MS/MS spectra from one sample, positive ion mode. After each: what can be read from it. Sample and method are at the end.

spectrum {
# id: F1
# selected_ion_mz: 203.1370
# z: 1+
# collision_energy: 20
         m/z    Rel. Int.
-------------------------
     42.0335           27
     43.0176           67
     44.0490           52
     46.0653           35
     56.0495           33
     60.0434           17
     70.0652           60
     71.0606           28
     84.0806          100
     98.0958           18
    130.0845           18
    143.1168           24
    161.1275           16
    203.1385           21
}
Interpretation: C9H19N2O3+; most likely C9H18N2O3 as [M+H]+. No structure assigned. RT 87 s.
Peak formulas, by exact mass: 203.1385: C9H19N2O3+ precursor; 161.1275: C7H17N2O2+; 143.1168: C7H15N2O+; 130.0845: C6H12NO2+; 98.0958: C6H12N+; 84.0806: C5H10N+; 71.0606: C3H7N2+; 70.0652: C4H8N+; 60.0434: C2H6NO+; 56.0495: C3H6N+; 46.0653: C2H8N+; 44.0490: C2H6N+; 43.0176: C2H3O+; 42.0335: C2H4N+
Chance of each structure for C9H18N2O3 [M+H]+: N2-acetyl,N6-methyllysine, CNCCCCC(NC(C)=O)C(=O)O 0.21; not listed 0.79

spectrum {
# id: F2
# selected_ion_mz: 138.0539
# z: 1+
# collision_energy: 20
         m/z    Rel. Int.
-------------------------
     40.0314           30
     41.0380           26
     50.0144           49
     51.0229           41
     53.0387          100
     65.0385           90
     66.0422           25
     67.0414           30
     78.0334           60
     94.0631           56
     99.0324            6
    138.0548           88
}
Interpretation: Ion formula C7H8NO2+; adduct and structure open. Likely class: Pyridines and derivatives. RT 80 s.
Peak formulas, by exact mass: 138.0548: C7H8NO2+ precursor; 78.0334: C5H4N+; 65.0385: C5H5+; 53.0387: C4H5+; 51.0229: C4H3+; 50.0144: C4H2+•; 41.0380: C3H5+

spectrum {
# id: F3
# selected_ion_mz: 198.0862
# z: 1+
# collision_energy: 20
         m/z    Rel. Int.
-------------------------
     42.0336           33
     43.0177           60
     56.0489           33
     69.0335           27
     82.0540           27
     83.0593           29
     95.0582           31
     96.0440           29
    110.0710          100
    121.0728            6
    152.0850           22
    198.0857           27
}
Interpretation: [M+H]+ of C8H11N3O3. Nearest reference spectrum N-Acetylhistidine, C(c1c[nH]cn1)C(NC(C)=O)C(=O)O; the fit is partial, so an isomer is as likely. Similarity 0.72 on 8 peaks. RT 82 s.
Peak formulas, by exact mass: 198.0857: C8H12N3O3+ precursor; 110.0710: C5H8N3+; 83.0593: C4H7N2+; 56.0489: C3H6N+; 43.0177: C2H3O+; 42.0336: C2H4N+

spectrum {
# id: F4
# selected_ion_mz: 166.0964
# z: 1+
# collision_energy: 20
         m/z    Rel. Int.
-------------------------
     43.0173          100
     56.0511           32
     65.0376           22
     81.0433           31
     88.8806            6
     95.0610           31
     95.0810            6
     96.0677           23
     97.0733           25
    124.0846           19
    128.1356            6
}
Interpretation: Ion formula C8H12N3O+; adduct and structure open. May be an in-source fragment. RT 88 s.
Peak formulas, by exact mass: 81.0433: C4H5N2+; 65.0376: C5H5+; 43.0173: C2H3O+

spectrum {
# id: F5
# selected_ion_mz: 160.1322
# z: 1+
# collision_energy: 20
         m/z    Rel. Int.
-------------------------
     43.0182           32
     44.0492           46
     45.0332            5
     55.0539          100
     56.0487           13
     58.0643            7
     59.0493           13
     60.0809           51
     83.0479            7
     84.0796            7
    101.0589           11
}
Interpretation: Ion formula C8H18NO2+; adduct and structure open. RT 88 s.
Peak formulas, by exact mass: 101.0589: C5H9O2+; 84.0796: C5H10N+; 83.0479: C5H7O+; 60.0809: C3H10N+; 59.0493: C3H7O+; 58.0643: C3H8N+; 56.0487: C3H6N+; 55.0539: C4H7+; 45.0332: C2H5O+; 44.0492: C2H6N+; 43.0182: C2H3O+

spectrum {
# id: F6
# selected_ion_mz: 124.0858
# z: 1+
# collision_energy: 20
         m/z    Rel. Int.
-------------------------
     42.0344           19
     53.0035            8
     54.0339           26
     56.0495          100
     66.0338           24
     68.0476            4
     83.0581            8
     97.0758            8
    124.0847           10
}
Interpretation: C6H10N3+; most likely C6H9N3 as [M+H]+. No structure assigned. RT 86 s.
Peak formulas, by exact mass: 124.0847: C6H10N3+ precursor; 97.0758: C5H9N2+; 66.0338: C4H4N+; 56.0495: C3H6N+; 54.0339: C3H4N+; 42.0344: C2H4N+

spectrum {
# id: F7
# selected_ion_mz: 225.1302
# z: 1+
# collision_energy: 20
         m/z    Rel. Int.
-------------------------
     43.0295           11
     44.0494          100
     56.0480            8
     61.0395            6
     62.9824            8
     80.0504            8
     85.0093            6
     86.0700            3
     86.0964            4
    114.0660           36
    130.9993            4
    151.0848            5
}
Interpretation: C8H18N4NaO2+; most likely C8H18N4O2 as [M+Na]+. No structure assigned. Another ion of the same compound would help confirm this. RT 77 s.
Peak formulas, by exact mass: 151.0848: C8H11N2O+; 114.0660: C4H8N3O+; 44.0494: C2H6N+

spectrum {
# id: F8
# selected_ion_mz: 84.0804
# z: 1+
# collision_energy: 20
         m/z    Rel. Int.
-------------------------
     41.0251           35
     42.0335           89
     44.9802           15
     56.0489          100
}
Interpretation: Ion formula C5H10N+; adduct and structure open. RT 84 s.
Peak formulas, by exact mass: 56.0489: C3H6N+; 42.0335: C2H4N+
Chance of each structure for C5H9N [M+H]+: 1-Piperideine, C1=NCCCC1 0.05; Pentanenitrile, CCCCC#N 0.05; not listed 0.90

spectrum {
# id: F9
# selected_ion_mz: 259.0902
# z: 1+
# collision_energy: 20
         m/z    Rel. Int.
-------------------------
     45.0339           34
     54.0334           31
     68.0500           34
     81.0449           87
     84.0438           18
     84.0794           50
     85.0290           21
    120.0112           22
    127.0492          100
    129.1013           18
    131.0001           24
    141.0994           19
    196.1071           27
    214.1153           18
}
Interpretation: Ion formula C10H15N2O6+; adduct and structure open. RT 84 s.
Peak formulas, by exact mass: 129.1013: C6H13N2O+; 127.0492: C5H7N2O2+; 84.0794: C5H10N+; 84.0438: C4H6NO+; 81.0449: C4H5N2+; 68.0500: C4H6N+; 54.0334: C3H4N+; 45.0339: C2H5O+
Chance of each structure for C10H14N2O6 [M+H]+: 5-Methyluridine, Cc1cn(C2OC(CO)C(O)C2O)c(=O)[nH]c1=O 0.24; Imidazoleacetic acid riboside, O=C(O)Cc1cn(C2OC(CO)C(O)C2O)cn1 0.18; 3-Methyluridine, Cn1c(=O)ccn(C2OC(CO)C(O)C2O)c1=O 0.08; not listed 0.50

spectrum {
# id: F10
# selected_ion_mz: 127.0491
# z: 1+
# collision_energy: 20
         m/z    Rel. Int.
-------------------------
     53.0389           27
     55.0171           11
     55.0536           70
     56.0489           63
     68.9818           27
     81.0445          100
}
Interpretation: Ion formula C5H7N2O2+; adduct and structure open. RT 84 s.
Peak formulas, by exact mass: 81.0445: C4H5N2+; 56.0489: C3H6N+; 55.0536: C4H7+; 55.0171: C3H3O+; 53.0389: C4H5+

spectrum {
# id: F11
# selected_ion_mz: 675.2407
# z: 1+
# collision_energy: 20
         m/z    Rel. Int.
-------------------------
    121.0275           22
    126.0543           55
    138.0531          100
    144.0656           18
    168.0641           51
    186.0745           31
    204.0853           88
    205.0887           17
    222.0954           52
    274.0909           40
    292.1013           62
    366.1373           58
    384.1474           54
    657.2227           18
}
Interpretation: 3'-SLN, CC(=O)NC1C(O)OC(CO)C(OC2OC(CO)C(O)C(OC3(C(=O)O)CC(O)C(NC(C)=O)C(C(O)C(O)CO)O3)C2O)C1O or a close isomer (C25H42N2O19, [M+H]+). RT 85 s.
Peak formulas, by exact mass: 384.1474: C14H26NO11+; 366.1373: C14H24NO10+; 292.1013: C11H18NO8+; 274.0909: C11H16NO7+; 222.0954: C8H16NO6+; 204.0853: C8H14NO5+; 186.0745: C8H12NO4+; 168.0641: C8H10NO3+; 138.0531: C7H8NO2+; 126.0543: C6H8NO2+; 121.0275: C7H5O2+

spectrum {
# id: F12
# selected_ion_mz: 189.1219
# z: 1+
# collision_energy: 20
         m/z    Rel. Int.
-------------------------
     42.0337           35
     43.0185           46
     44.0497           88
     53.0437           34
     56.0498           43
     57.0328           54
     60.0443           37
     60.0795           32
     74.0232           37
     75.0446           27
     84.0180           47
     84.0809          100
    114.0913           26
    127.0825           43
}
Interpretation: [M+H]+ of C8H16N2O3: N-alpha-acetyllysine, CC(=O)NC(CCCCN)C(=O)O. Likely class: Carboxylic acids and derivatives. RT 81 s.
Peak formulas, by exact mass: 114.0913: C6H12NO+; 84.0809: C5H10N+; 74.0232: C2H4NO2+; 60.0795: C3H10N+; 60.0443: C2H6NO+; 57.0328: C3H5O+; 56.0498: C3H6N+; 44.0497: C2H6N+; 43.0185: C2H3O+; 42.0337: C2H4N+
Chance of each structure for C8H16N2O3 [M+H]+: N-alpha-acetyllysine, CC(=O)NC(CCCCN)C(=O)O 0.93; not listed 0.07

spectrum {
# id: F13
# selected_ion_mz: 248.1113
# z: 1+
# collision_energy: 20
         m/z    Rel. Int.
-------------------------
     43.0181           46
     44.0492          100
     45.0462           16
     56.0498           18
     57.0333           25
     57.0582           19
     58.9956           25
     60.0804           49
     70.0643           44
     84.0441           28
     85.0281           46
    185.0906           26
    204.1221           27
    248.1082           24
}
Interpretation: Fragments are those of a acylcarnitine. Mass fits CAR 3:1;O2, C10H17NO6, as [M+H]+. RT 86 s.
Peak formulas, by exact mass: 248.1082: C10H18NO6+ precursor; 204.1221: C9H18NO4+; 85.0281: C4H5O2+; 84.0441: C4H6NO+; 70.0643: C4H8N+; 60.0804: C3H10N+; 57.0333: C3H5O+; 56.0498: C3H6N+; 44.0492: C2H6N+; 43.0181: C2H3O+

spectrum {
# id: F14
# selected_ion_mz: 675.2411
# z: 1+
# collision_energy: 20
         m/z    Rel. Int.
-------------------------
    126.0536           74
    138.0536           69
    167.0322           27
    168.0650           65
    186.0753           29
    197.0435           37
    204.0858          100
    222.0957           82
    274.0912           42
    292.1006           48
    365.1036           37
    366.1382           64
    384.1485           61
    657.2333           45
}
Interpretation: 3'-SLN, CC(=O)NC1C(O)OC(CO)C(OC2OC(CO)C(O)C(OC3(C(=O)O)CC(O)C(NC(C)=O)C(C(O)C(O)CO)O3)C2O)C1O or a close isomer (C25H42N2O19, [M+H]+). RT 84 s.
Peak formulas, by exact mass: 384.1485: C14H26NO11+; 366.1382: C17H22N2O7+•; 292.1006: C11H18NO8+; 222.0957: C8H16NO6+; 204.0858: C8H14NO5+; 197.0435: C9H9O5+; 186.0753: C8H12NO4+; 168.0650: C8H10NO3+; 167.0322: C8H7O4+; 138.0536: C7H8NO2+; 126.0536: C6H8NO2+

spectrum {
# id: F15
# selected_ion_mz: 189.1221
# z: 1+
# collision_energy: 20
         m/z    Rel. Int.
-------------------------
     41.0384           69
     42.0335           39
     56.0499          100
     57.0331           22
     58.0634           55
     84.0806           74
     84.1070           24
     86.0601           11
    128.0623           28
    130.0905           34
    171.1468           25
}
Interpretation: Ion formula C8H17N2O3+; adduct and structure open. Likely class: Carboxylic acids and derivatives. RT 80 s.
Peak formulas, by exact mass: 86.0601: C4H8NO+; 84.0806: C5H10N+; 57.0331: C3H5O+; 56.0499: C3H6N+; 42.0335: C2H4N+; 41.0384: C3H5+
Chance of each structure for C8H16N2O3 [M+H]+: N-alpha-acetyllysine, CC(=O)NC(CCCCN)C(=O)O 0.45; not listed 0.55

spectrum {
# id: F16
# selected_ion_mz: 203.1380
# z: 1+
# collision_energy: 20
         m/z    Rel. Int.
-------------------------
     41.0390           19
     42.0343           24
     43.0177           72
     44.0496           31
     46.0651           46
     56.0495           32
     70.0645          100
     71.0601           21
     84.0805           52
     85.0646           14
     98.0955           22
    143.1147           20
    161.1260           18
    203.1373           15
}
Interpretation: C9H19N2O3+; most likely C9H18N2O3 as [M+H]+. No structure assigned. RT 86 s.
Peak formulas, by exact mass: 203.1373: C9H19N2O3+ precursor; 98.0955: C6H12N+; 85.0646: C5H9O+; 84.0805: C5H10N+; 71.0601: C3H7N2+; 70.0645: C4H8N+; 56.0495: C3H6N+; 46.0651: C2H8N+; 44.0496: C2H6N+; 43.0177: C2H3O+; 42.0343: C2H4N+; 41.0390: C3H5+
Chance of each structure for C9H18N2O3 [M+H]+: N2-acetyl,N6-methyllysine, CNCCCCC(NC(C)=O)C(=O)O 0.21; not listed 0.79

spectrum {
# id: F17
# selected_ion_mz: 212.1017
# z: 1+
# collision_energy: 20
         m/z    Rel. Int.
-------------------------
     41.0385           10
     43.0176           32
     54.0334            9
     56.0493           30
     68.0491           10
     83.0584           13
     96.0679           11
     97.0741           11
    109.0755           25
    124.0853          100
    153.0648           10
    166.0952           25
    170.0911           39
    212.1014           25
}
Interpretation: C9H14N3O3+; most likely C9H13N3O3 as [M+H]+. No structure assigned. RT 85 s.
Peak formulas, by exact mass: 212.1014: C9H14N3O3+ precursor; 170.0911: C7H12N3O2+; 153.0648: C7H9N2O2+; 124.0853: C6H10N3+; 109.0755: C6H9N2+; 68.0491: C4H6N+; 56.0493: C3H6N+; 54.0334: C3H4N+; 43.0176: C2H3O+; 41.0385: C3H5+

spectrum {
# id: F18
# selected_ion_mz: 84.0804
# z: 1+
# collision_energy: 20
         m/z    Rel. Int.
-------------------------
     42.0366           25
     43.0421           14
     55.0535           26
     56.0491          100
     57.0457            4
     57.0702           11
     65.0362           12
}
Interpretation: Ion formula C5H10N+; adduct and structure open. RT 88 s.
Peak formulas, by exact mass: 57.0702: C4H9+; 56.0491: C3H6N+; 55.0535: C4H7+

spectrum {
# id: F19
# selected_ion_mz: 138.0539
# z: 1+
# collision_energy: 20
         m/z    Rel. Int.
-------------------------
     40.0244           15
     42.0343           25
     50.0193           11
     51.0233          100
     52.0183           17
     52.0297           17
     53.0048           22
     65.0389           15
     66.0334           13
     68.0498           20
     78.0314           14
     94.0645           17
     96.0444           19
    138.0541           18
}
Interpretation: Ion formula C7H8NO2+; adduct and structure open. May be an in-source fragment. RT 81 s.
Peak formulas, by exact mass: 138.0541: C7H8NO2+ precursor; 96.0444: C5H6NO+; 94.0645: C6H8N+; 68.0498: C4H6N+; 66.0334: C4H4N+; 65.0389: C5H5+; 52.0183: C3H2N+; 51.0233: C4H3+; 42.0343: C2H4N+

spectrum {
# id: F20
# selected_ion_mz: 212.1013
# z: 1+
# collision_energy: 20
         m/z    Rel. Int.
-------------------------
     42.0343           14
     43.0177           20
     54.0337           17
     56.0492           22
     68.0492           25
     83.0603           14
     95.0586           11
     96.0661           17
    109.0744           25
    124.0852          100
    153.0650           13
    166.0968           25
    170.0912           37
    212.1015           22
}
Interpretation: C9H14N3O3+; most likely C9H13N3O3 as [M+H]+. No structure assigned. Likely class: Carboxylic acids and derivatives. RT 84 s.
Peak formulas, by exact mass: 212.1015: C9H14N3O3+ precursor; 170.0912: C7H12N3O2+; 166.0968: C8H12N3O+; 153.0650: C7H9N2O2+; 124.0852: C6H10N3+; 109.0744: C6H9N2+; 83.0603: C4H7N2+; 68.0492: C4H6N+; 56.0492: C3H6N+; 54.0337: C3H4N+; 43.0177: C2H3O+; 42.0343: C2H4N+

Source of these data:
Organism or sample type: Homo sapiens
Acquired on: Bruker TIMS tof MS
Preparation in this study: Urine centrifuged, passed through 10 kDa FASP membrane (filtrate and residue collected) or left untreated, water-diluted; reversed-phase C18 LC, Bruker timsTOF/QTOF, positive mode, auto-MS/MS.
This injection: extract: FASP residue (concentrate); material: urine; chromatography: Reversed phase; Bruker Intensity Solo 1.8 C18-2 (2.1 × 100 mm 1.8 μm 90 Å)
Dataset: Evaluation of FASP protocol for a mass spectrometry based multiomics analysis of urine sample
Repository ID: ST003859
